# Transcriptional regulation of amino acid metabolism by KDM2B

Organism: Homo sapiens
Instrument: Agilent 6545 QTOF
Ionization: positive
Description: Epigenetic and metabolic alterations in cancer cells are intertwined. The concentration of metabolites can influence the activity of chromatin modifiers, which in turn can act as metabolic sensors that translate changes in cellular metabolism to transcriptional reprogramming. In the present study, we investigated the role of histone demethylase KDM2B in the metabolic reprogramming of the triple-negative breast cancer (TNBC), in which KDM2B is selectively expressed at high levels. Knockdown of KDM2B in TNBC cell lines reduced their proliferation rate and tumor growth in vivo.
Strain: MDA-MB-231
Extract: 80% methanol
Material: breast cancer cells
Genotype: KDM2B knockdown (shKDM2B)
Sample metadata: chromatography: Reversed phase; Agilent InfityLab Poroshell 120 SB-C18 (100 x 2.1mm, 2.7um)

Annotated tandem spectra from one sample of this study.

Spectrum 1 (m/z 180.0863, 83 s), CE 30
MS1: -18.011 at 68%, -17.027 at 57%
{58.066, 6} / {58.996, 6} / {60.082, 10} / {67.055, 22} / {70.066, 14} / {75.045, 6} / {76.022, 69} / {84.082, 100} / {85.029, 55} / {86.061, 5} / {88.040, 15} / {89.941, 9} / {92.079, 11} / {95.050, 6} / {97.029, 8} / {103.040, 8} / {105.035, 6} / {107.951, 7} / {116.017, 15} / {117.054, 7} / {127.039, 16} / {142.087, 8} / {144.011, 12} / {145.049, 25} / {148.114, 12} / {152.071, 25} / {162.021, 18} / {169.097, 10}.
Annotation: Ion formula C6H14NO5+; adduct and structure open.
Fragment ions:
145.049 = C6H9O4+ loss of H2O + NH3
127.039 = C6H7O3+ loss of 2 H2O + NH3
117.054 = C5H9O3+ loss of CH5NO2
103.040 = C4H7O3+ loss of C2H7NO2
97.029 = C5H5O2+ loss of CH9NO3
88.040 = C3H6NO2+ loss of C3H8O3
86.061 = C4H8NO+ loss of C2H6O4
85.029 = C4H5O2+ loss of C2H9NO3
84.082 = C5H10N+ loss of CH4O5
75.045 = C3H7O2+
70.066 = C4H8N+
67.055 = C5H7+
60.082 = C3H10N+
58.066 = C3H8N+

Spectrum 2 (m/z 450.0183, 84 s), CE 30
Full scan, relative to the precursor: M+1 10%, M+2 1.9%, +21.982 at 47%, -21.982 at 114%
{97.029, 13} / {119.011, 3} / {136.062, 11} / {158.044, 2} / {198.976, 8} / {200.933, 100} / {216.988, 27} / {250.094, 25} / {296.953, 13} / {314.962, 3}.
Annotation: Neutral formula C10H15N5O10P2 ([M+Na]+); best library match Adenosine 5'-diphosphate, SMILES Nc1ncnc2c1ncn2C1OC(COP(=O)(O)OP(=O)(O)O)C(O)C1O. No standard was run, so an isomer is possible.
Fragment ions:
216.988 = C5H7NaO6P+
198.976 = C2H4N2O7P+
136.062 = C5H6N5+ protonated adenine
97.029 = C5H5O2+

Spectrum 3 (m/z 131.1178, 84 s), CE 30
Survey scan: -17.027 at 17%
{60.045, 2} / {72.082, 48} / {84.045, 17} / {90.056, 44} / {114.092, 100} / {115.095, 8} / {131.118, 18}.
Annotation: Neutral formula C6H14N2O ([M+H]+); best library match N-acetylputrescine, SMILES CC(=O)NCCCCN. No standard was run, so an isomer is possible.
Fragment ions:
131.118 = C6H15N2O+ precursor
114.092 = C6H12NO+ loss of NH3
72.082 = C4H10N+ loss of C2H5NO
60.045 = C2H6NO+ loss of C4H9N

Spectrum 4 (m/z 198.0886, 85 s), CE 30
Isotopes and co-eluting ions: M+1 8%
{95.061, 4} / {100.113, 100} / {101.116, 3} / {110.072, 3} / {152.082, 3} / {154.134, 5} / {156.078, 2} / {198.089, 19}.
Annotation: Ion formula C8H17KNO2+; adduct and structure open. Another ion of the same compound would help confirm this.
Fragment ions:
198.089 = C8H17KNO2+ precursor
100.113 = C6H14N+ loss of C2H3KO2

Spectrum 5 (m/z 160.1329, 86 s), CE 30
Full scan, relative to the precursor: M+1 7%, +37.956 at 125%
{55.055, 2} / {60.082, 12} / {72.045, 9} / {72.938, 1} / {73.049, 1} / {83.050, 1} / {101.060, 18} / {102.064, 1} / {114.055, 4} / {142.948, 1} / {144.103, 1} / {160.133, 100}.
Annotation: Ion formula C8H18NO2+; adduct and structure open.
Fragment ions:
160.133 = C8H18NO2+ precursor
144.103 = C7H14NO2+ loss of CH4
101.060 = C5H9O2+ loss of C3H9N
83.050 = C5H7O+ loss of C3H11NO
72.045 = C3H6NO+ loss of C5H12O
60.082 = C3H10N+
55.055 = C4H7+

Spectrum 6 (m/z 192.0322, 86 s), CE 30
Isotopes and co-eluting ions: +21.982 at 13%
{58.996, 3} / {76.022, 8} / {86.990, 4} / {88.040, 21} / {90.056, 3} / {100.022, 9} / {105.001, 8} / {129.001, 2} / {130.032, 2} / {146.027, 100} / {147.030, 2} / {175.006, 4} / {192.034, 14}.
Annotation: Likely formula C6H9NO4S ([M+H]+, ion C6H10NO4S+).
Fragment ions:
192.034 = C6H10NO4S+ precursor
146.027 = C5H8NO2S+ loss of CH2O2
105.001 = C3H5O2S+ loss of C3H5NO2
100.022 = C4H6NS+ loss of C2H4O4
88.040 = C3H6NO2+
86.990 = C3H3OS+
76.022 = C2H6NS+
Chance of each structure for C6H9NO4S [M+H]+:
0.50 2-methyl-1,3-thiazolidine-2,4-dicarboxylic acid, CC1(C(=O)O)NC(C(=O)O)CS1
0.08 2-(carboxymethyl)-1,3-thiazolidine-4-carboxylic acid, O=C(O)CC1NC(C(=O)O)CS1
0.05 2-methyl-1,3-thiazolidine-2,5-dicarboxylic acid, CC1(C(=O)O)NCC(C(=O)O)S1
0.04 thiomorpholine-3,5-dicarboxylic acid, O=C(O)C1CSCC(C(=O)O)N1
0.33 none of these

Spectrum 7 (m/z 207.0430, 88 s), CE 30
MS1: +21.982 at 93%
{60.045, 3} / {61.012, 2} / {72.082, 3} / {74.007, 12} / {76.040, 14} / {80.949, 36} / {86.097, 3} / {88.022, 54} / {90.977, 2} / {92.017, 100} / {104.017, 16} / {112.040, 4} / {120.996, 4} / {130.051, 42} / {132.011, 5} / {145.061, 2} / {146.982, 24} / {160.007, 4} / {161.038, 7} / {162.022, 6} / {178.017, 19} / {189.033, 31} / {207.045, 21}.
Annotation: Ion formula C6H11N2O4S+; adduct and structure open.
Fragment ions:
207.045 = C6H11N2O4S+ precursor
189.033 = C6H9N2O3S+ loss of H2O
178.017 = C5H8NO4S+ loss of CH3N
162.022 = C5H8NO3S+ loss of CH3NO
161.038 = C5H9N2O2S+ loss of CH2O2
132.011 = C4H6NO2S+ loss of C2H5NO2
130.051 = C5H8NO3+ loss of CH3NOS
112.040 = C5H6NO2+ loss of CH5NO2S
104.017 = C3H6NOS+
92.017 = C2H6NOS+
88.022 = C3H6NS+
76.040 = C2H6NO2+
74.007 = C2H4NS+

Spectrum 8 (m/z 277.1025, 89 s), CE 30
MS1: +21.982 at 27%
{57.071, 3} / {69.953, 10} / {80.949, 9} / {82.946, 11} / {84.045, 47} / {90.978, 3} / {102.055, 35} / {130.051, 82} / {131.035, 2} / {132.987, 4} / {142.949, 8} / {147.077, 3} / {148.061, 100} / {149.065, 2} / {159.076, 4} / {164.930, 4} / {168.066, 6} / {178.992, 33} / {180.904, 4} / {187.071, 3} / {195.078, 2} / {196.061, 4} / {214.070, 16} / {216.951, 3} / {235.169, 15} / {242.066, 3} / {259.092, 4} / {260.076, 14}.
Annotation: Likely formula C10H16N2O7 ([M+H]+, ion C10H17N2O7+).
Fragment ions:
196.061 = C9H10NO4+ loss of CH7NO3
168.066 = C8H10NO3+
148.061 = C5H10NO4+
130.051 = C5H8NO3+
102.055 = C4H8NO2+
84.045 = C4H6NO+
Chance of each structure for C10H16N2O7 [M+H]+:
0.22 .gamma.-Glutamyl-L-glutamic Acid, NC(CCC(=O)NC(CCC(=O)O)C(=O)O)C(=O)O
0.78 none of these

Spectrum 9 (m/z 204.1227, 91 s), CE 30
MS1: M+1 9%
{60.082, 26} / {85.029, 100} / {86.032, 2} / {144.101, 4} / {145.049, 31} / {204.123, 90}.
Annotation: Ion formula C9H18NO4+; adduct and structure open. Likely class: Carboxylic acids and derivatives.
Fragment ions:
204.123 = C9H18NO4+ precursor
145.049 = C6H9O4+ loss of C3H9N
85.029 = C4H5O2+
60.082 = C3H10N+

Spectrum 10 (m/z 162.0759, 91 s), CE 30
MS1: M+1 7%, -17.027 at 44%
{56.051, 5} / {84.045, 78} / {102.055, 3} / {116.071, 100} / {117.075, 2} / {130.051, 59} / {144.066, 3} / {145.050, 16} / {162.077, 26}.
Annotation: Neutral formula C6H11NO4 ([M+H]+); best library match Glutamic acid gamma methyl ester, SMILES COC(=O)CCC(N)C(=O)O. Isomers are not excluded.
Fragment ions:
162.077 = C6H12NO4+ precursor
145.050 = C6H9O4+ loss of NH3
144.066 = C6H10NO3+ loss of H2O
130.051 = C5H8NO3+ loss of CH4O
116.071 = C5H10NO2+ loss of CH2O2
102.055 = C4H8NO2+ loss of C2H4O2
84.045 = C4H6NO+ loss of C2H6O3
56.051 = C3H6N+

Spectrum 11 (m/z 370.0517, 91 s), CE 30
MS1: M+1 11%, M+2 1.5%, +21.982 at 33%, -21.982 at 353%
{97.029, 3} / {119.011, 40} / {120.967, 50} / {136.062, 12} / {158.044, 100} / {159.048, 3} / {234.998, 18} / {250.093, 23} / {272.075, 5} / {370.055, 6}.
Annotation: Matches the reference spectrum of adenosine 5'-monophosphate. Formula C10H14N5O7P, ion [M+Na]+, structure Nc1ncnc2c1ncn2C1OC(COP(=O)(O)O)C(O)C1O.
Fragment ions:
370.055 = C10H14N5NaO7P+ precursor
136.062 = C5H6N5+ protonated adenine
119.011 = C5H4NaO2+
97.029 = C5H5O2+

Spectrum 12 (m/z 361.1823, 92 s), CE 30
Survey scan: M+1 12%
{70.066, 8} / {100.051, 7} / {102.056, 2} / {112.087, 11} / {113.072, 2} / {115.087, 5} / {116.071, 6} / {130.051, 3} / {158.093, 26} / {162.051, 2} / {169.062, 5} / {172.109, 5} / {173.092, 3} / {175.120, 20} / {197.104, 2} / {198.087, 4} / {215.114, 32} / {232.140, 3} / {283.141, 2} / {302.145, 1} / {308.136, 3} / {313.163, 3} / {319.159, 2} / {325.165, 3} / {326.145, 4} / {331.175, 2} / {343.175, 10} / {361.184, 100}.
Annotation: Likely formula C13H24N6O6 ([M+H]+, ion C13H25N6O6+).
Fragment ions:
361.184 = C13H25N6O6+ precursor
313.163 = C12H21N6O4+ loss of CH4O2
308.136 = C13H18N5O4+ loss of 2 H2O + NH3
283.141 = C12H19N4O4+ loss of CH6N2O2
232.140 = C8H18N5O3+
215.114 = C8H15N4O3+
198.087 = C6H10N6O2+•
197.104 = C8H13N4O2+
175.120 = C6H15N4O2+
172.109 = C7H14N3O2+
169.062 = C7H9N2O3+
162.051 = C4H8N3O4+
158.093 = C6H12N3O2+
130.051 = C5H8NO3+
116.071 = C5H10NO2+
115.087 = C5H11N2O+
113.072 = C5H9N2O+
112.087 = C5H10N3+
100.051 = C3H6N3O+
70.066 = C4H8N+

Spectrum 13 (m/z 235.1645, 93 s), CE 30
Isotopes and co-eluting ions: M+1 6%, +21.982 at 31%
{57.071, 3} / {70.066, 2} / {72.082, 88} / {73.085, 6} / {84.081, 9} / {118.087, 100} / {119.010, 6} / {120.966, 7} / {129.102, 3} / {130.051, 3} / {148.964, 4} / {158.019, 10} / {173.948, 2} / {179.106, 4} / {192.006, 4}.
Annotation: Ion formula C10H23N2O4+; adduct and structure open.
Fragment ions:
118.087 = C5H12NO2+
84.081 = C5H10N+
72.082 = C4H10N+

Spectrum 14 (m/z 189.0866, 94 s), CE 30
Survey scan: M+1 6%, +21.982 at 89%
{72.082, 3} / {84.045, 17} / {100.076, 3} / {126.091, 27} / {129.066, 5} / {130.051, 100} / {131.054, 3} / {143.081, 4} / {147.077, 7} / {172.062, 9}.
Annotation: C7H12N2O4, seen as [M+H]+. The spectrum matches Aceglutamide, CC(=O)NC(CCC(N)=O)C(=O)O (MSI level 2).
Fragment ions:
172.062 = C7H10NO4+ loss of NH3
147.077 = C5H11N2O3+ loss of C2H2O
143.081 = C6H11N2O2+ loss of CH2O2
130.051 = C5H8NO3+ loss of C2H5NO
129.066 = C5H9N2O2+ loss of C2H4O2
84.045 = C4H6NO+

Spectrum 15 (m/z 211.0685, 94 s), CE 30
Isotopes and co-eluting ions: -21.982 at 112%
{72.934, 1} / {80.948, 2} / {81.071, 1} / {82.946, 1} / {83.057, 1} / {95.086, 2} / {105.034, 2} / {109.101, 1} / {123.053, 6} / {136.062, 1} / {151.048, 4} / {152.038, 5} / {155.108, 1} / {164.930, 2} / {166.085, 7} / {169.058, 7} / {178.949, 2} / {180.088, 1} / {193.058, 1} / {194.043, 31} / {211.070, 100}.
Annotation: C7H12N2O4, seen as [M+Na]+; assigned to Aceglutamide, CC(=O)NC(CCC(N)=O)C(=O)O.
Fragment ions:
211.070 = C7H12N2NaO4+ precursor
194.043 = C7H9NNaO4+ loss of NH3
151.048 = C5H8N2NaO2+ loss of C2H4O2
123.053 = C4H8N2NaO+ loss of C3H4O3
105.034 = C7H5O+
95.086 = C7H11+
Chance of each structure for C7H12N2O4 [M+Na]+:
0.94 Aceglutamide, CC(=O)NC(CCC(N)=O)C(=O)O
0.06 none of these

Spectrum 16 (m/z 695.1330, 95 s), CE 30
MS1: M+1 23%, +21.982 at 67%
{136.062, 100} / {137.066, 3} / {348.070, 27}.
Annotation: Ion formula C20H29N10O14P2+; adduct and structure open.
Fragment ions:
136.062 = C5H6N5+
Chance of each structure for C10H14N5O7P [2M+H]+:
0.30 adenosine 5'-monophosphate, Nc1ncnc2c1ncn2C1OC(COP(=O)(O)O)C(O)C1O
0.70 none of these

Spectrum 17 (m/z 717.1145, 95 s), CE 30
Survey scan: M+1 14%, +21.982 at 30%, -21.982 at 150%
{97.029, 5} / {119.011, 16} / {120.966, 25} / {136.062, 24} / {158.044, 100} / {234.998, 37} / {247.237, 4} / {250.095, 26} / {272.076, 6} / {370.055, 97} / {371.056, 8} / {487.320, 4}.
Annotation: Ion formula C20H28N10NaO14P2+; adduct and structure open. Likely class: Purine nucleotides.
Fragment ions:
136.062 = C5H6N5+
97.029 = C5H5O2+

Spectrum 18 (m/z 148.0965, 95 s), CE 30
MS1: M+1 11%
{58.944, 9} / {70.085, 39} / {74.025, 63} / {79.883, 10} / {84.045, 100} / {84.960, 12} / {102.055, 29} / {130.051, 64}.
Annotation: Ion formula C6H14NO3+; adduct and structure open. Another ion of the same compound would help confirm this.
Fragment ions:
102.055 = C4H8NO2+ loss of C2H6O
84.045 = C4H6NO+ loss of C2H8O2
74.025 = C2H4NO2+ loss of C4H10O

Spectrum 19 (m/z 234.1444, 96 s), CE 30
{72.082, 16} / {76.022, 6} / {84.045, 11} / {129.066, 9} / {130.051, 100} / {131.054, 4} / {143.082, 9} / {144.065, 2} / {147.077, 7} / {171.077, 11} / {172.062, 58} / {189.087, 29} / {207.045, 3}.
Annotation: Ion formula C9H20N3O4+; adduct and structure open.
Fragment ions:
189.087 = C7H13N2O4+ loss of C2H7N
171.077 = C7H11N2O3+ loss of C2H9NO
147.077 = C5H11N2O3+ loss of C4H9NO
143.082 = C6H11N2O2+ loss of C3H9NO2
130.051 = C5H8NO3+
129.066 = C5H9N2O2+
84.045 = C4H6NO+
72.082 = C4H10N+

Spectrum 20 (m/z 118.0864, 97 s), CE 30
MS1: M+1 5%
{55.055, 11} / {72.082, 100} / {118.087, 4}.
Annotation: Ion formula C5H12NO2+; adduct and structure open. May be an in-source fragment.
Fragment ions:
118.087 = C5H12NO2+ precursor
72.082 = C4H10N+ loss of CH2O2
55.055 = C4H7+ loss of CH5NO2

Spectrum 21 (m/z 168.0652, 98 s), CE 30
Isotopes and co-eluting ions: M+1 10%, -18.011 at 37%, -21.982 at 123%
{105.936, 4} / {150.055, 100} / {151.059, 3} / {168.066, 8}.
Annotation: Likely formula C8H9NO3 ([M+H]+, ion C8H10NO3+).
Fragment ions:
168.066 = C8H10NO3+ precursor
150.055 = C8H8NO2+ loss of H2O
Chance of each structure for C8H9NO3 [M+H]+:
0.28 Pyridoxal, Cc1ncc(CO)c(C=O)c1O
0.05 2-amino-4-methoxybenzoic acid, COc1ccc(C(=O)O)c(N)c1
0.04 4-Methyl-3-hydroxyanthranilic acid, Cc1ccc(C(=O)O)c(N)c1O
0.04 2-Amino-3-methoxybenzoic acid, COc1cccc(C(=O)O)c1N
0.59 none of these

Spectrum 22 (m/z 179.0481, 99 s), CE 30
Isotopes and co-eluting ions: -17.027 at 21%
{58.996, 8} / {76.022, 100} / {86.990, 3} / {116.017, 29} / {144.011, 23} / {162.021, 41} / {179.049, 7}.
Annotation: C5H10N2O3S, seen as [M+H]+. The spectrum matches Cys-gly, NC(CS)C(O)=NCC(=O)O (MSI level 2).
Fragment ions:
179.049 = C5H11N2O3S+ precursor
144.011 = C5H6NO2S+ loss of H2O + NH3
116.017 = C4H6NOS+ loss of CH5NO2
86.990 = C3H3OS+ loss of C2H8N2O2
76.022 = C2H6NS+
58.996 = C2H3S+
